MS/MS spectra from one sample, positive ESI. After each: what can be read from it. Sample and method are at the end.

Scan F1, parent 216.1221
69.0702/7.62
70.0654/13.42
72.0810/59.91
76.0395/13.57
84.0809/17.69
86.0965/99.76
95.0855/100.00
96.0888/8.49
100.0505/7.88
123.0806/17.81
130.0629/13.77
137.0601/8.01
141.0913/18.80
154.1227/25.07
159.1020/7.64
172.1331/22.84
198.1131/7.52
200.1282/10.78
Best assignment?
Likely formula C10H17NO4 ([M+H]+, ion C10H18NO4+). Likely class: Carboxylic acids and derivatives. Eluted at 1.3 min.
Annotated peaks: 198.1131 = C10H16NO3+; 172.1331 = C9H18NO2+; 159.1020 = C8H15O3+; 154.1227 = C9H16NO+; 141.0913 = C8H13O2+; 137.0601 = C8H9O2+; 123.0806 = C8H11O+; 95.0855 = C7H11+; 86.0965 = C5H12N+; 84.0809 = C5H10N+; 76.0395 = C2H6NO2+; 72.0810 = C4H10N+; 70.0654 = C4H8N+; 69.0702 = C5H9+

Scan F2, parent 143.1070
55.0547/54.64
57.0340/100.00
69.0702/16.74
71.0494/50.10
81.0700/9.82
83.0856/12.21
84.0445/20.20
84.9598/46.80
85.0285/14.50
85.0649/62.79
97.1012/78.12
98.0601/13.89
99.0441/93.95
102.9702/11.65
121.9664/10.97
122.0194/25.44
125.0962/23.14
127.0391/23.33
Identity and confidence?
The ion is C8H15O2+. Eluted at 1.3 min.
Annotated peaks: 125.0962 = C8H13O+; 99.0441 = C5H7O2+; 97.1012 = C7H13+; 85.0649 = C5H9O+; 85.0285 = C4H5O2+; 83.0856 = C6H11+; 81.0700 = C6H9+; 71.0494 = C4H7O+; 69.0702 = C5H9+; 57.0340 = C3H5O+; 55.0547 = C4H7+

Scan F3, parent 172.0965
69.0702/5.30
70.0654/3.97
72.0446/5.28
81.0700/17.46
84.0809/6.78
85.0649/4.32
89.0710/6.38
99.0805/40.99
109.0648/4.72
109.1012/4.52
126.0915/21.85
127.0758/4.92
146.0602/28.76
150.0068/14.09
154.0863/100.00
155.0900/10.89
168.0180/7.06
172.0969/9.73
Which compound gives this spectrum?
The ion is C8H14NO3+. Eluted at 1.4 min.
Annotated peaks: 172.0969 = C8H14NO3+ precursor; 154.0863 = C8H12NO2+; 127.0758 = C7H11O2+; 126.0915 = C7H12NO+; 109.0648 = C7H9O+; 99.0805 = C6H11O+; 85.0649 = C5H9O+; 84.0809 = C5H10N+; 81.0700 = C6H9+; 72.0446 = C3H6NO+; 69.0702 = C5H9+

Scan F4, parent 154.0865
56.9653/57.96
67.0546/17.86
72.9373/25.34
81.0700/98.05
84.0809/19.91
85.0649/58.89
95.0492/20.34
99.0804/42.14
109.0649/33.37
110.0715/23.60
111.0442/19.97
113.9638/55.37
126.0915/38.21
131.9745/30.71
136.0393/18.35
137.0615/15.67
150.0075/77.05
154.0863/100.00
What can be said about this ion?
The ion is C8H12NO2+. Eluted at 1.3 min.
Annotated peaks: 154.0863 = C8H12NO2+ precursor; 126.0915 = C7H12NO+; 111.0442 = C6H7O2+; 109.0649 = C7H9O+; 99.0804 = C6H11O+; 95.0492 = C6H7O+; 85.0649 = C5H9O+; 84.0809 = C5H10N+; 81.0700 = C6H9+; 67.0546 = C5H7+

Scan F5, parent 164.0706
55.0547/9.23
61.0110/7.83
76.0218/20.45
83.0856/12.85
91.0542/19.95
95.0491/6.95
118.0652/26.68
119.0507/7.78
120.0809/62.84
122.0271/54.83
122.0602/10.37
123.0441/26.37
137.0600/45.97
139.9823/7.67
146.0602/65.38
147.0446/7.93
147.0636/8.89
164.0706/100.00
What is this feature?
The ion is C9H10NO2+. Eluted at 1.3 min.
Annotated peaks: 164.0706 = C9H10NO2+ precursor; 147.0446 = C9H7O2+; 146.0602 = C9H8NO+; 137.0600 = C8H9O2+; 123.0441 = C7H7O2+; 122.0602 = C7H8NO+; 120.0809 = C8H10N+; 118.0652 = C8H8N+; 95.0491 = C6H7O+; 91.0542 = C7H7+; 55.0547 = C4H7+

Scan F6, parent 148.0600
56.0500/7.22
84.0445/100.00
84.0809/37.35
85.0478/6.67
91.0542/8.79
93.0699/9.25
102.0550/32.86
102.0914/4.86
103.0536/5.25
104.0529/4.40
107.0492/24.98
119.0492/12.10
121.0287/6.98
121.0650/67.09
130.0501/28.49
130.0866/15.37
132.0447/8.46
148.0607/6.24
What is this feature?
The ion is C5H10NO4+. Likely class: Carboxylic acids and derivatives. May be an in-source fragment. Eluted at 1.5 min.
Annotated peaks: 148.0607 = C5H10NO4+ precursor; 130.0501 = C5H8NO3+; 102.0550 = C4H8NO2+; 84.0445 = C4H6NO+; 56.0500 = C3H6N+

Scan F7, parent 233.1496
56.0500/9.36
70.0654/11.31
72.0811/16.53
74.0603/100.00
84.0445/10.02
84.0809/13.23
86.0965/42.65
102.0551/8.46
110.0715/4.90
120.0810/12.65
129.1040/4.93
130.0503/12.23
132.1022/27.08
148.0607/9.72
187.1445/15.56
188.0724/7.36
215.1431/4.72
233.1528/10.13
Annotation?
The ion is C10H21N2O4+. Likely class: Carboxylic acids and derivatives. Eluted at 1.5 min.
Annotated peaks: 187.1445 = C9H19N2O2+; 148.0607 = C5H10NO4+; 132.1022 = C6H14NO2+; 130.0503 = C5H8NO3+; 120.0810 = C8H10N+; 102.0551 = C4H8NO2+; 86.0965 = C5H12N+; 84.0809 = C5H10N+; 84.0445 = C4H6NO+; 74.0603 = C3H8NO+; 72.0811 = C4H10N+; 70.0654 = C4H8N+; 56.0500 = C3H6N+

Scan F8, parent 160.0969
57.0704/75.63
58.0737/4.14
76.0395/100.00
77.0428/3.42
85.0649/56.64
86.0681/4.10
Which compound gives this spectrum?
Likely formula C7H13NO3 ([M+H]+, ion C7H14NO3+). Likely class: Carboxylic acids and derivatives. Eluted at 1.3 min.
Chance of each structure for C7H13NO3 [M+H]+: Gly-C5:0, CCCCC(=O)NCC(=O)O, p=20%; Isovalerylglycine, CC(C)CC(=O)NCC(=O)O, p=8%; something else, p=72%
Annotated peaks: 85.0649 = C5H9O+; 76.0395 = C2H6NO2+; 57.0704 = C4H9+

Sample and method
Organism: Mus musculus
Instrument: Q Exactive
Treatment: intermittent hypoxia and hypercapnia
Genotype: Ldlr knockout
Method: RPLC positive mode Q Exactive
Health: obstructive sleep apnea model
Medium: high-fat diet
Time: age 10 weeks
Material: feces
Data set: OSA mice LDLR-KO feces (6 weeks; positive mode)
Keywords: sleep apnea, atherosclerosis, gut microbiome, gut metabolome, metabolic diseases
